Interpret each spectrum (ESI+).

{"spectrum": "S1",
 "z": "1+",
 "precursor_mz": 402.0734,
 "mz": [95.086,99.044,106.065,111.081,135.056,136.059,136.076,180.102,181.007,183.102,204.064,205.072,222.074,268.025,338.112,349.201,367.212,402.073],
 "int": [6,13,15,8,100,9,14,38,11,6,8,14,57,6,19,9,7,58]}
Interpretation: C16H15F3N3O4S+; most likely C16H14F3N3O4S as [M+H]+. No structure assigned. RT = 197 s.
Structure candidates for C16H14F3N3O4S [M+H]+, most likely first: Cc1c(OCC(F)(F)F)ccnc1CS(=O)(=O)c1nc2ccc(O)cc2[nH]1 0.21; Cc1c(OCC(F)(F)F)cc[n+]([O-])c1CS(=O)(=O)c1nc2ccccc2[nH]1 0.13; other 0.66
Peak formulas, by exact mass: 95.086: C7H11+; 99.044: C5H7O2+; 106.065: C7H8N+; 111.081: C7H11O+; 135.056: C7H7N2O+; 180.102: C10H14NO2+; 183.102: C10H15O3+; 204.064: C9H9F3NO+; 205.072: C9H10F3NO+•; 338.112: C16H15F3N3O2+; 402.073: C16H15F3N3O4S+ precursor

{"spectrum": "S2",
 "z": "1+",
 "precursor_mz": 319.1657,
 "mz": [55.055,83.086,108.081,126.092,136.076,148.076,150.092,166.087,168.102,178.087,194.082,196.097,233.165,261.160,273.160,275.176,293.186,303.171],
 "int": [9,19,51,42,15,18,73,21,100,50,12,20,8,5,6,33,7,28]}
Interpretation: Ion formula probably C17H23N2O4+. RT = 198 s.
Peak formulas, by exact mass: 55.055: C4H7+; 83.086: C6H11+; 108.081: C7H10N+; 126.092: C7H12NO+; 136.076: C8H10NO+; 148.076: C9H10NO+; 150.092: C9H12NO+; 166.087: C9H12NO2+; 168.102: C9H14NO2+; 178.087: C10H12NO2+; 194.082: C10H12NO3+; 196.097: C10H14NO3+; 233.165: C14H21N2O+; 261.160: C15H21N2O2+; 273.160: C16H21N2O2+; 275.176: C16H23N2O2+

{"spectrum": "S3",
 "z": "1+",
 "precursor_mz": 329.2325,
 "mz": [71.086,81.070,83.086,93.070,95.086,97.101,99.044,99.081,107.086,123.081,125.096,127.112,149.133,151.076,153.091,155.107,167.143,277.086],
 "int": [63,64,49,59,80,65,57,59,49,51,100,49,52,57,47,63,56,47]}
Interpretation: Ion formula C18H33O5+; adduct and structure open. RT = 199 s.
Peak formulas, by exact mass: 71.086: C5H11+; 81.070: C6H9+; 83.086: C6H11+; 93.070: C7H9+; 95.086: C7H11+; 97.101: C7H13+; 99.044: C5H7O2+; 99.081: C6H11O+; 107.086: C8H11+; 123.081: C8H11O+; 125.096: C8H13O+; 127.112: C8H15O+; 149.133: C11H17+; 151.076: C9H11O2+; 153.091: C9H13O2+; 155.107: C9H15O2+; 167.143: C11H19O+

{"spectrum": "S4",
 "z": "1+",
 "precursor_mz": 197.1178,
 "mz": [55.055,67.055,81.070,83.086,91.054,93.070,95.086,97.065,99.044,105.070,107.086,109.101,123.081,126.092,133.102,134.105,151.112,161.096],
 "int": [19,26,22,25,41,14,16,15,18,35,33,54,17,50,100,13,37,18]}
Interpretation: Ion formula C11H17O3+; adduct and structure open. RT = 199 s.
Peak formulas, by exact mass: 55.055: C4H7+; 67.055: C5H7+; 81.070: C6H9+; 83.086: C6H11+; 91.054: C7H7+; 93.070: C7H9+; 95.086: C7H11+; 97.065: C6H9O+; 99.044: C5H7O2+; 105.070: C8H9+; 107.086: C8H11+; 109.101: C8H13+; 123.081: C8H11O+; 133.102: C10H13+; 151.112: C10H15O+; 161.096: C11H13O+

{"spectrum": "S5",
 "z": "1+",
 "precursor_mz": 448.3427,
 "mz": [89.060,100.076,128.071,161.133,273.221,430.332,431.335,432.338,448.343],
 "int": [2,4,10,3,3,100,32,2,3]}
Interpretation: Ion formula C27H46NO4+; adduct and structure open. RT = 200 s.
Peak formulas, by exact mass: 100.076: C5H10NO+; 128.071: C6H10NO2+; 430.332: C27H44NO3+; 448.343: C27H46NO4+ precursor

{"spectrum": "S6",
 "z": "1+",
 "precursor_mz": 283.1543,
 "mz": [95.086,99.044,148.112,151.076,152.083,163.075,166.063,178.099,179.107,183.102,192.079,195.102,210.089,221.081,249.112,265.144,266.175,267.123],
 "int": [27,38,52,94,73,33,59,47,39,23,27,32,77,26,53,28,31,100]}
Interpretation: Ion formula C15H23O5+; adduct and structure open. RT = 202 s.
Peak formulas, by exact mass: 95.086: C7H11+; 99.044: C5H7O2+; 151.076: C9H11O2+; 152.083: C9H12O2+•; 163.075: C10H11O2+; 166.063: C9H10O3+•; 178.099: C11H14O2+•; 179.107: C11H15O2+; 183.102: C10H15O3+; 192.079: C11H12O3+•; 195.102: C11H15O3+; 210.089: C11H14O4+•; 221.081: C12H13O4+; 249.112: C14H17O4+; 265.144: C15H21O4+; 267.123: C14H19O5+

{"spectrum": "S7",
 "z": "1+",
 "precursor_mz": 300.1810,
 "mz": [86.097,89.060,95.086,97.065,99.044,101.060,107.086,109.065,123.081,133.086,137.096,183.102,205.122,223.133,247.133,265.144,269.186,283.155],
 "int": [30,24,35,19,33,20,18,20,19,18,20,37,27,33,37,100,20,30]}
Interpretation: Ion formula C15H26NO5+; adduct and structure open. RT = 202 s.
Peak formulas, by exact mass: 89.060: C4H9O2+; 95.086: C7H11+; 97.065: C6H9O+; 99.044: C5H7O2+; 101.060: C5H9O2+; 107.086: C8H11+; 109.065: C7H9O+; 123.081: C8H11O+; 133.086: C6H13O3+; 137.096: C9H13O+; 183.102: C10H15O3+; 205.122: C13H17O2+; 223.133: C13H19O3+; 247.133: C15H19O3+; 265.144: C15H21O4+; 283.155: C15H23O5+

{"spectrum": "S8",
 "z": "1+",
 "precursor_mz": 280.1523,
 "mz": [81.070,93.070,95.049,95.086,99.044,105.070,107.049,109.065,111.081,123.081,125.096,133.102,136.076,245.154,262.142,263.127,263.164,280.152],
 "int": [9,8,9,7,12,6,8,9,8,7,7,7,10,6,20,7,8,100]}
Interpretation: Ion formula C13H23NNaO4+; adduct and structure open. Another ion of the same compound would help confirm this. RT = 202 s.
Peak formulas, by exact mass: 81.070: C6H9+; 93.070: C7H9+; 95.049: C6H7O+; 95.086: C7H11+; 99.044: C5H7O2+; 105.070: C8H9+; 107.049: C7H7O+; 109.065: C7H9O+; 111.081: C7H11O+; 123.081: C8H11O+; 125.096: C8H13O+; 133.102: C10H13+; 136.076: C8H10NO+; 262.142: C13H21NNaO3+; 280.152: C13H23NNaO4+ precursor

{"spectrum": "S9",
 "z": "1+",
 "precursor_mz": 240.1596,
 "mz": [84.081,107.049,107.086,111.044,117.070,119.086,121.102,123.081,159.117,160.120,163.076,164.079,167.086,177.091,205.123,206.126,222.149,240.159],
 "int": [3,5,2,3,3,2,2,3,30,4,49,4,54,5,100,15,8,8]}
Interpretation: Ion formula C13H22NO3+; adduct and structure open. RT = 203 s.
Peak formulas, by exact mass: 107.049: C7H7O+; 159.117: C12H15+; 163.076: C10H11O2+; 177.091: C11H13O2+; 205.123: C13H17O2+; 222.149: C13H20NO2+; 240.159: C13H22NO3+ precursor

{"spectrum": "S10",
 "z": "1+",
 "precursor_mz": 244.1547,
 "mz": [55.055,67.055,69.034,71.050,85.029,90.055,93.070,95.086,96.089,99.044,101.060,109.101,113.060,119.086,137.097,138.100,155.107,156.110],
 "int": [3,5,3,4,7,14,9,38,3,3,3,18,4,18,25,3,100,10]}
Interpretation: Ion formula C12H22NO4+; adduct and structure open. RT = 203 s.
Peak formulas, by exact mass: 67.055: C5H7+; 85.029: C4H5O2+; 90.055: C3H8NO2+; 93.070: C7H9+; 95.086: C7H11+; 109.101: C8H13+; 113.060: C6H9O2+; 119.086: C9H11+; 137.097: C9H13O+; 155.107: C9H15O2+

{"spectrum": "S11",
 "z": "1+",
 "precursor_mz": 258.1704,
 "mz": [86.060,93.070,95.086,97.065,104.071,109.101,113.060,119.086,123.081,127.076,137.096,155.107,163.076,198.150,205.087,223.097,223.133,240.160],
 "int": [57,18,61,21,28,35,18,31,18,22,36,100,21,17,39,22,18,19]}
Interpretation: Ion formula C13H24NO4+; adduct and structure open. RT = 204 s.
Peak formulas, by exact mass: 93.070: C7H9+; 95.086: C7H11+; 97.065: C6H9O+; 109.101: C8H13+; 113.060: C6H9O2+; 119.086: C9H11+; 123.081: C8H11O+; 127.076: C7H11O2+; 137.096: C9H13O+; 155.107: C9H15O2+; 163.076: C10H11O2+; 198.150: C11H20NO2+; 223.133: C13H19O3+; 240.160: C13H22NO3+

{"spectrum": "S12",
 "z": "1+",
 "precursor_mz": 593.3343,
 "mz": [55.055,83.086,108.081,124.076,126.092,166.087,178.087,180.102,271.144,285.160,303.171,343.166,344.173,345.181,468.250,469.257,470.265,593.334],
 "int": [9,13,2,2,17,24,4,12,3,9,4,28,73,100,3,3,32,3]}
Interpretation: C33H45N4O6+; most likely C33H44N4O6 as [M+H]+. No structure assigned. Likely class: Tetrapyrroles and derivatives. RT = 204 s.
Structure candidates for C33H44N4O6 [M+H]+, most likely first: Urobilinogen, CCC1=C(C)C(Cc2[nH]c(Cc3[nH]c(CC4NC(=O)C(C)=C4CC)c(C)c3CCC(=O)O)c(CCC(=O)O)c2C)NC1=O 0.49; CCC1=C(C)C(Cc2[nH]c(Cc3[nH]c(CC4NC(=O)C(CC)=C4C)c(C)c3CCC(=O)O)c(CCC(=O)O)c2C)NC1=O 0.03; CCC=C(C)C(Cc1[nH]c(C=C2N=C(CC3NC(=O)C(C)=C3CC)C(C)=C2CCC(=O)O)c(CCC(=O)O)c1C)NC=O 0.03; other 0.45
Peak formulas, by exact mass: 55.055: C4H7+; 83.086: C6H11+; 126.092: C7H12NO+; 166.087: C9H12NO2+; 178.087: C10H12NO2+; 180.102: C10H14NO2+; 285.160: C17H21N2O2+; 303.171: C17H23N2O3+; 343.166: C19H23N2O4+; 344.173: C19H24N2O4+•; 345.181: C19H25N2O4+; 470.265: C26H36N3O5+; 593.334: C33H45N4O6+ precursor

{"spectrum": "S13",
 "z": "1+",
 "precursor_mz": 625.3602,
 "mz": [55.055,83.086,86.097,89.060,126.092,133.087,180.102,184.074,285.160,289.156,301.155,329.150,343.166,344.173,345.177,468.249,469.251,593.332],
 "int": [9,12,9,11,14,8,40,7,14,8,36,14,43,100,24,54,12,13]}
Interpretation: C34H49N4O7+; most likely C34H48N4O7 as [M+H]+. No structure assigned. Likely class: Tetrapyrroles and derivatives. RT = 204 s.
Peak formulas, by exact mass: 55.055: C4H7+; 83.086: C6H11+; 86.097: C5H12N+; 126.092: C7H12NO+; 180.102: C10H14NO2+; 285.160: C17H21N2O2+; 289.156: C16H21N2O3+; 301.155: C17H21N2O3+; 329.150: C18H21N2O4+; 343.166: C19H23N2O4+; 344.173: C19H24N2O4+•; 468.249: C26H34N3O5+

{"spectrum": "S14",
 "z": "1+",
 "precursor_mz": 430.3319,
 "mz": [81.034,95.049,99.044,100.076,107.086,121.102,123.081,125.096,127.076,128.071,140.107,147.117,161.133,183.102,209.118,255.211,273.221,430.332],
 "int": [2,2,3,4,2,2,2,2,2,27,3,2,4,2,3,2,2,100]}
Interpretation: C27H44NO3+; most likely C27H43NO3 as [M+H]+. No structure assigned. RT = 206 s.
Peak formulas, by exact mass: 81.034: C5H5O+; 95.049: C6H7O+; 99.044: C5H7O2+; 100.076: C5H10NO+; 107.086: C8H11+; 121.102: C9H13+; 123.081: C8H11O+; 125.096: C8H13O+; 127.076: C7H11O2+; 128.071: C6H10NO2+; 140.107: C8H14NO+; 147.117: C11H15+; 161.133: C12H17+; 183.102: C10H15O3+; 209.118: C12H17O3+; 255.211: C19H27+; 273.221: C19H29O+; 430.332: C27H44NO3+ precursor

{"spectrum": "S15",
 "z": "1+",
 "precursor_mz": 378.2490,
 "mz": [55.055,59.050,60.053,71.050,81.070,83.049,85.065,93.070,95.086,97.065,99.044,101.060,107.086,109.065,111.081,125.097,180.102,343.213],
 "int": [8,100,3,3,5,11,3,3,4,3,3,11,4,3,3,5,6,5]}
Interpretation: C18H36NO7+; most likely C18H32O7 as [M+NH4]+. No structure assigned. RT = 207 s.
Peak formulas, by exact mass: 55.055: C4H7+; 59.050: C3H7O+; 81.070: C6H9+; 83.049: C5H7O+; 95.086: C7H11+; 101.060: C5H9O2+; 107.086: C8H11+; 125.097: C8H13O+; 180.102: C10H14NO2+; 343.213: C18H31O6+

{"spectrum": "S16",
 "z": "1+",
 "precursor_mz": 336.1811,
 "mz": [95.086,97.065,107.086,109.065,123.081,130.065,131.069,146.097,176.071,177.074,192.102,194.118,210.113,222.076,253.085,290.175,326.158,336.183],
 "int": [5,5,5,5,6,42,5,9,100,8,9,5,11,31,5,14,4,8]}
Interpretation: C18H26NO5+; most likely C18H25NO5 as [M+H]+. No structure assigned. RT = 207 s.
Structure candidates for C18H25NO5 [M+H]+, most likely first: CCCCCC(=O)CC(NC(Cc1ccccc1)C(=O)O)C(=O)O (in silico) 0.17; other 0.83
Peak formulas, by exact mass: 95.086: C7H11+; 97.065: C6H9O+; 107.086: C8H11+; 109.065: C7H9O+; 123.081: C8H11O+; 130.065: C9H8N+; 146.097: C10H12N+; 176.071: C10H10NO2+; 192.102: C11H14NO2+; 194.118: C11H16NO2+; 210.113: C11H16NO3+; 222.076: C11H12NO4+; 290.175: C17H24NO3+; 336.183: C18H26NO5+ precursor

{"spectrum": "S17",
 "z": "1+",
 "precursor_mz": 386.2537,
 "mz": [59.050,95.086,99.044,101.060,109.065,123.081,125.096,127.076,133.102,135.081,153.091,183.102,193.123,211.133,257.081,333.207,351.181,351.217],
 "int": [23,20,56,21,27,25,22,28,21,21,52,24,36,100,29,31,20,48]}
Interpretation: C20H36NO6+; most likely C20H32O6 as [M+NH4]+. No structure assigned. RT = 208 s.
Peak formulas, by exact mass: 59.050: C3H7O+; 95.086: C7H11+; 99.044: C5H7O2+; 101.060: C5H9O2+; 109.065: C7H9O+; 123.081: C8H11O+; 125.096: C8H13O+; 127.076: C7H11O2+; 133.102: C10H13+; 135.081: C9H11O+; 153.091: C9H13O2+; 183.102: C10H15O3+; 193.123: C12H17O2+; 211.133: C12H19O3+; 333.207: C20H29O4+; 351.217: C20H31O5+

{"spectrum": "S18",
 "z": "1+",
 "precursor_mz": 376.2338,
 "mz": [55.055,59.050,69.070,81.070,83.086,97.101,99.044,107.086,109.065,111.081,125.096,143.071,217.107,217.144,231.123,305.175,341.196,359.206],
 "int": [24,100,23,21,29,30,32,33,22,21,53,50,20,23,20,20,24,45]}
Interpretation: C18H34NO7+; most likely C18H30O7 as [M+NH4]+. No structure assigned. RT = 209 s.
Peak formulas, by exact mass: 55.055: C4H7+; 59.050: C3H7O+; 69.070: C5H9+; 81.070: C6H9+; 83.086: C6H11+; 97.101: C7H13+; 99.044: C5H7O2+; 107.086: C8H11+; 109.065: C7H9O+; 111.081: C7H11O+; 125.096: C8H13O+; 143.071: C7H11O3+; 217.107: C10H17O5+; 217.144: C11H21O4+; 231.123: C11H19O5+; 305.175: C18H25O4+; 341.196: C18H29O6+; 359.206: C18H31O7+

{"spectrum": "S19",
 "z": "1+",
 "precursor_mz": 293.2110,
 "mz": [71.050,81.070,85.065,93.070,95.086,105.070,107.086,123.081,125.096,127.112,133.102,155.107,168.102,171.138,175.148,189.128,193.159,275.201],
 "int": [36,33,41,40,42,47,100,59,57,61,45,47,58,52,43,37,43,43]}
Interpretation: Ion formula C18H29O3+; adduct and structure open. RT = 210 s.
Peak formulas, by exact mass: 71.050: C4H7O+; 81.070: C6H9+; 85.065: C5H9O+; 93.070: C7H9+; 95.086: C7H11+; 105.070: C8H9+; 107.086: C8H11+; 123.081: C8H11O+; 125.096: C8H13O+; 127.112: C8H15O+; 133.102: C10H13+; 155.107: C9H15O2+; 171.138: C10H19O2+; 175.148: C13H19+; 189.128: C13H17O+; 193.159: C13H21O+; 275.201: C18H27O2+

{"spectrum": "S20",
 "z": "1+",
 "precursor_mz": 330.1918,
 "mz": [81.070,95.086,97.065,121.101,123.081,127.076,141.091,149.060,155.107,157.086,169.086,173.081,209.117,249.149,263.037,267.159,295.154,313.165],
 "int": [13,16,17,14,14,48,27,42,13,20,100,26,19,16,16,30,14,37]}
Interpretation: C16H28NO6+; most likely C16H24O6 as [M+NH4]+. No structure assigned. RT = 210 s.
Peak formulas, by exact mass: 81.070: C6H9+; 95.086: C7H11+; 97.065: C6H9O+; 121.101: C9H13+; 123.081: C8H11O+; 127.076: C7H11O2+; 141.091: C8H13O2+; 149.060: C9H9O2+; 155.107: C9H15O2+; 157.086: C8H13O3+; 169.086: C9H13O3+; 173.081: C8H13O4+; 209.117: C12H17O3+; 249.149: C15H21O3+; 267.159: C15H23O4+; 295.154: C16H23O5+; 313.165: C16H25O6+

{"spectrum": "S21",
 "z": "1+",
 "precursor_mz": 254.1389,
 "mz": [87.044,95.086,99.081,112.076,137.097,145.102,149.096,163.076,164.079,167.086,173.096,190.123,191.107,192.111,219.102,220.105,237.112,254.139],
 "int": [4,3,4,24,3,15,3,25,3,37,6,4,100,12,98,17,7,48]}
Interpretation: Ion formula C13H20NO4+; adduct and structure open. Likely class: Phenylpropanoic acids. RT = 211 s.
Peak formulas, by exact mass: 87.044: C4H7O2+; 145.102: C11H13+; 163.076: C10H11O2+; 173.096: C12H13O+; 190.123: C12H16NO+; 191.107: C12H15O2+; 219.102: C13H15O3+; 237.112: C13H17O4+; 254.139: C13H20NO4+ precursor

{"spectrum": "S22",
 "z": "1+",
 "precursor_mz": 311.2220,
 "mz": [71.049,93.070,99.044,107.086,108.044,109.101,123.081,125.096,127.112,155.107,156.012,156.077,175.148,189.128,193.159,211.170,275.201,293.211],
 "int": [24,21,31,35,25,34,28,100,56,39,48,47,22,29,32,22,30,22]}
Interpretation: Ion formula C18H31O4+; adduct and structure open. RT = 211 s.
Peak formulas, by exact mass: 71.049: C4H7O+; 93.070: C7H9+; 99.044: C5H7O2+; 107.086: C8H11+; 109.101: C8H13+; 123.081: C8H11O+; 125.096: C8H13O+; 127.112: C8H15O+; 155.107: C9H15O2+; 175.148: C13H19+; 193.159: C13H21O+; 211.170: C13H23O2+; 275.201: C18H27O2+; 293.211: C18H29O3+

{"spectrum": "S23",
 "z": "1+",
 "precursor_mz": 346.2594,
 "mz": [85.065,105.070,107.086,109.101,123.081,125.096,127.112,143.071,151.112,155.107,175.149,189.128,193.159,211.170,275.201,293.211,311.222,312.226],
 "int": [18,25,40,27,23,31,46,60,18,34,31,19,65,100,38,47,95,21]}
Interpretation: C18H36NO5+; most likely C18H32O5 as [M+NH4]+. No structure assigned. RT = 212 s.
Peak formulas, by exact mass: 85.065: C5H9O+; 105.070: C8H9+; 107.086: C8H11+; 109.101: C8H13+; 123.081: C8H11O+; 125.096: C8H13O+; 127.112: C8H15O+; 143.071: C7H11O3+; 151.112: C10H15O+; 155.107: C9H15O2+; 175.149: C13H19+; 189.128: C13H17O+; 211.170: C13H23O2+; 275.201: C18H27O2+; 293.211: C18H29O3+; 311.222: C18H31O4+

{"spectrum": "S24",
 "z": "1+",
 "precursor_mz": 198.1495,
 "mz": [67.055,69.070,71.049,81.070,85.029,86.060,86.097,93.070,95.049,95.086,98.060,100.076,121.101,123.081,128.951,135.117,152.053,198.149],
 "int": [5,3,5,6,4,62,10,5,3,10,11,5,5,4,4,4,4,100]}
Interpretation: Ion formula probably C11H20NO2+. RT = 214 s.
Peak formulas, by exact mass: 67.055: C5H7+; 69.070: C5H9+; 71.049: C4H7O+; 81.070: C6H9+; 85.029: C4H5O2+; 86.060: C4H8NO+; 86.097: C5H12N+; 93.070: C7H9+; 95.049: C6H7O+; 95.086: C7H11+; 98.060: C5H8NO+; 100.076: C5H10NO+; 121.101: C9H13+; 123.081: C8H11O+; 135.117: C10H15+; 198.149: C11H20NO2+ precursor

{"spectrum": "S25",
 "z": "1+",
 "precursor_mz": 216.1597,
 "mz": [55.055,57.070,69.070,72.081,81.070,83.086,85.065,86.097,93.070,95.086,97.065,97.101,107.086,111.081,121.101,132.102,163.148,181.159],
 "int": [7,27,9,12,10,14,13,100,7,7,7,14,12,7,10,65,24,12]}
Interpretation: C11H22NO3+; most likely C11H21NO3 as [M+H]+. No structure assigned. RT = 214 s.
Peak formulas, by exact mass: 55.055: C4H7+; 57.070: C4H9+; 69.070: C5H9+; 72.081: C4H10N+; 81.070: C6H9+; 83.086: C6H11+; 85.065: C5H9O+; 86.097: C5H12N+; 93.070: C7H9+; 95.086: C7H11+; 97.065: C6H9O+; 97.101: C7H13+; 107.086: C8H11+; 111.081: C7H11O+; 121.101: C9H13+; 132.102: C6H14NO2+

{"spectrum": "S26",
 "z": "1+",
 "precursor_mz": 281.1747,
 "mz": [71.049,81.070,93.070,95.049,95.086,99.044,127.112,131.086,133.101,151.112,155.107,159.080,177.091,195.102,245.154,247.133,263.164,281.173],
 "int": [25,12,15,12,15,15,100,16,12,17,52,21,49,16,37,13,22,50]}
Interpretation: Ion formula C16H25O4+; adduct and structure open. RT = 215 s.
Peak formulas, by exact mass: 71.049: C4H7O+; 81.070: C6H9+; 93.070: C7H9+; 95.049: C6H7O+; 95.086: C7H11+; 99.044: C5H7O2+; 127.112: C8H15O+; 131.086: C10H11+; 133.101: C10H13+; 151.112: C10H15O+; 155.107: C9H15O2+; 177.091: C11H13O2+; 195.102: C11H15O3+; 245.154: C16H21O2+; 247.133: C15H19O3+; 263.164: C16H23O3+; 281.173: C16H25O4+ precursor

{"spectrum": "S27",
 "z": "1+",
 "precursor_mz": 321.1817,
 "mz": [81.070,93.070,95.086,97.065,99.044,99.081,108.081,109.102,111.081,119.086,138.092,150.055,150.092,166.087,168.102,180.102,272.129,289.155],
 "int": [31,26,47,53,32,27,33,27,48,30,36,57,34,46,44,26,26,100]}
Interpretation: Ion formula probably C17H25N2O4+. Another ion of the same compound would help confirm this. RT = 217 s.
Peak formulas, by exact mass: 81.070: C6H9+; 93.070: C7H9+; 95.086: C7H11+; 97.065: C6H9O+; 99.044: C5H7O2+; 99.081: C6H11O+; 108.081: C7H10N+; 109.102: C8H13+; 111.081: C7H11O+; 119.086: C9H11+; 138.092: C8H12NO+; 150.055: C8H8NO2+; 150.092: C9H12NO+; 166.087: C9H12NO2+; 168.102: C9H14NO2+; 180.102: C10H14NO2+; 272.129: C16H18NO3+; 289.155: C16H21N2O3+

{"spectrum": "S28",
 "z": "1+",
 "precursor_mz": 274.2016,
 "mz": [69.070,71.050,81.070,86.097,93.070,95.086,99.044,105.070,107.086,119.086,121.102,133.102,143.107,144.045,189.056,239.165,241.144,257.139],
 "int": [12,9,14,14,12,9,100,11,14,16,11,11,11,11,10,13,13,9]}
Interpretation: C14H28NO4+; most likely C14H24O4 as [M+NH4]+. No structure assigned. RT = 221 s.
Peak formulas, by exact mass: 69.070: C5H9+; 71.050: C4H7O+; 81.070: C6H9+; 93.070: C7H9+; 95.086: C7H11+; 99.044: C5H7O2+; 105.070: C8H9+; 107.086: C8H11+; 119.086: C9H11+; 121.102: C9H13+; 133.102: C10H13+; 143.107: C8H15O2+; 239.165: C14H23O3+

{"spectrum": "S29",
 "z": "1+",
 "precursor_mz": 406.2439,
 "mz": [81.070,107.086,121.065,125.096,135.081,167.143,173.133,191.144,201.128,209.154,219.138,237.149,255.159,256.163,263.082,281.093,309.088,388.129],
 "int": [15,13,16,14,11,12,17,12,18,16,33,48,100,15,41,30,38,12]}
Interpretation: C19H36NO8+; most likely C19H32O8 as [M+NH4]+. No structure assigned. RT = 223 s.
Peak formulas, by exact mass: 81.070: C6H9+; 107.086: C8H11+; 121.065: C8H9O+; 125.096: C8H13O+; 135.081: C9H11O+; 167.143: C11H19O+; 173.133: C13H17+; 191.144: C13H19O+; 201.128: C14H17O+; 209.154: C13H21O2+; 219.138: C14H19O2+; 255.159: C14H23O4+

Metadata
Species: Homo sapiens
Mass spectrometer: Q Exactive
Study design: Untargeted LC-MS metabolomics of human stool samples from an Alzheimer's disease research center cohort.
Material: stool
Dataset: U19 Stanford ADRC Samples
Tags: metabolomics, stool samples
MassIVE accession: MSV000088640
